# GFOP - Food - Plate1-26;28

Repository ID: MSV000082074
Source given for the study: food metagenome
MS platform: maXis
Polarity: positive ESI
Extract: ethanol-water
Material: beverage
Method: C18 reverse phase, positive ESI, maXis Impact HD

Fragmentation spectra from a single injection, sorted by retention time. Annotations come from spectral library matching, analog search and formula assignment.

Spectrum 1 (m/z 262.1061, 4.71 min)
115.0529 255 C9H7+ (loss of C5H9NO4)
117.0687 999 C9H9+ (loss of C5H7NO4)
118.0723 76
131.0006 76
145.0627 117
149.0089 50
173.0585 268 C11H9O2+ (loss of C3H7NO2)
Call: Ion formula C14H16NO4+; adduct and structure open.

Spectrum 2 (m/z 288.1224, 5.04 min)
115.0529 194 C9H7+ (loss of C7H11NO4)
117.0687 999 C9H9+ (loss of C7H9NO4)
118.0712 82
145.0643 108 C10H9O+ (loss of C6H9NO3)
173.0580 300 C11H9O2+ (loss of C5H9NO2)
Call: Ion formula C16H18NO4+; adduct and structure open.

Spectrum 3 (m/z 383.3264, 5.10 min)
72.0805 176 C4H10N+
119.0852 138 C9H11+
121.1001 110 C9H13+
133.0994 104 C10H13+
139.1120 142
147.1182 94
175.1474 160 C13H19+
217.1929 151
330.2790 999 C22H36NO+ (loss of 2 H2O + NH3)
331.2805 206
347.3064 579
348.2891 603 C22H38NO2+ (loss of H2O + NH3)
349.2958 148 C22H39NO2+•
365.3140 508 C22H41N2O2+ (loss of H2O)
Call: Ion C22H43N2O3+, likely [M+H]+ of C22H42N2O3; structure open.

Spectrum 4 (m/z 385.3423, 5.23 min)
72.0808 237 C4H10N+
109.1004 65 C8H13+
121.1001 102 C9H13+
226.1788 173 C13H24NO2+ (loss of C9H21NO)
243.2054 73 C13H27N2O2+ (loss of C9H18O)
279.2315 106
332.2945 270 C22H38NO+ (loss of 2 H2O + NH3)
349.3202 223 C22H41N2O+ (loss of 2 H2O)
350.3054 999 C22H40NO2+ (loss of H2O + NH3)
351.3079 228
367.3310 613 C22H43N2O2+ (loss of H2O)
368.3177 357
369.3187 101
385.3421 625 C22H45N2O3+ (precursor)
Call: Ion C22H45N2O3+, likely [M+H]+ of C22H44N2O3; structure open.

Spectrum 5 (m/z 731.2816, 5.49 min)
130.9972 64 C4H3O5+
149.0042 53 C2H6NaO6+
353.2334 112
367.2814 77
375.2199 58
377.1360 999
378.1387 153
379.1422 56
622.0449 112
643.9988 89
Call: Ion formula C42H44NaO10+; adduct and structure open.

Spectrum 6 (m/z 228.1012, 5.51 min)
91.0522 57
103.0526 255 C8H7+ (loss of C6H7NO2)
107.0479 98 C7H7O+ (loss of C7H7NO)
115.0538 213 C9H7+ (loss of C5H7NO2)
141.0697 62 C11H9+ (loss of C3H5NO2)
165.0683 478 C13H9+ (loss of CH5NO2)
166.0706 95
167.0719 326 C12H9N+•
168.0776 174
180.0802 444 C13H10N+ (loss of CH4O2)
181.0847 149
182.0959 999 C13H12N+ (loss of CH2O2)
183.0970 67
184.1124 59
Call: Ion C14H14NO2+, likely [M+H]+ of C14H13NO2; structure open.

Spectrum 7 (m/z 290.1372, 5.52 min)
115.0525 140 C9H7+ (loss of C7H13NO4)
117.0689 999 C9H9+ (loss of C7H11NO4)
118.0733 84
145.0660 122
173.0585 235 C11H9O2+ (loss of C5H11NO2)
244.1320 50 C15H18NO2+ (loss of CH2O2)
Call: Ion formula C16H20NO4+; adduct and structure open. Class: Carboxylic acids and derivatives.

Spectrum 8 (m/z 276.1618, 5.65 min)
61.0119 83
102.0492 51
104.0521 448 C4H10NS+ (loss of C9H16O3)
127.1118 124 C8H15O+ (*C(=O)CCCCCCC)
133.0313 999 C5H9O2S+ (*C(CCSC)C(=O)O)
135.0301 55
150.0576 577 C5H12NO2S+ (*NC(CCSC)C(=O)O)
151.0618 88
152.0513 51
152.1413 76
182.1541 198
183.1561 53
221.0324 95
228.1588 231 C12H22NO3+ (loss of CH4S)
Call: Putatively Met-C8:0 (C13H25NO3S, [M+H]+): CCCCCCCC(=O)NC(CCSC)C(=O)O

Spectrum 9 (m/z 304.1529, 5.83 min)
115.0526 179 C9H7+ (loss of C8H15NO4)
117.0686 999 C9H9+ (loss of C8H13NO4)
118.0740 113
131.0028 51
145.0651 51
173.0585 347 C11H9O2+ (loss of C6H13NO2)
174.0611 49
186.0912 61 C12H12NO+ (loss of C5H10O3)
230.0803 58 C13H12NO3+ (loss of C4H10O)
Call: Ion formula C17H22NO4+; adduct and structure open. Class: Carboxylic acids and derivatives.

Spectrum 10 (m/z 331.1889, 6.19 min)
105.0326 294 C7H5O+
131.0030 55
131.0834 48
145.0621 45
149.0124 62
149.0579 999 C9H9O2+ (loss of C11H18O2)
149.1354 48
150.0601 160
167.0222 55
173.1320 53 C13H17+ (loss of C7H10O4)
201.1255 177 C14H17O+ (loss of C6H10O3)
243.1427 64
267.1716 59 C19H23O+ (loss of CH2O2 + H2O)
295.1681 45 C20H23O2+ (loss of 2 H2O)
Call: Ion formula C20H27O4+; adduct and structure open.

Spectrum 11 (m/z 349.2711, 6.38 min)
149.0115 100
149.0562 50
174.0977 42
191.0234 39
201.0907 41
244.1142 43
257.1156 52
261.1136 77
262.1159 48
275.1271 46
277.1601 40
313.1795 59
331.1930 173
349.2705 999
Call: Unassigned.

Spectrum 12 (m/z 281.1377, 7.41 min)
123.0780 42
161.0581 96 C10H9O2+ (loss of C5H12O3)
165.0548 94
179.0693 45 C10H11O3+ (loss of C5H10O2)
189.0490 65
207.0648 999 C11H11O4+ (loss of C4H10O)
208.0697 123
225.0752 477 C11H13O5+ (loss of C4H8)
226.0754 45
Call: Ion C15H21O5+, likely [M+H]+ of C15H20O5; structure open.
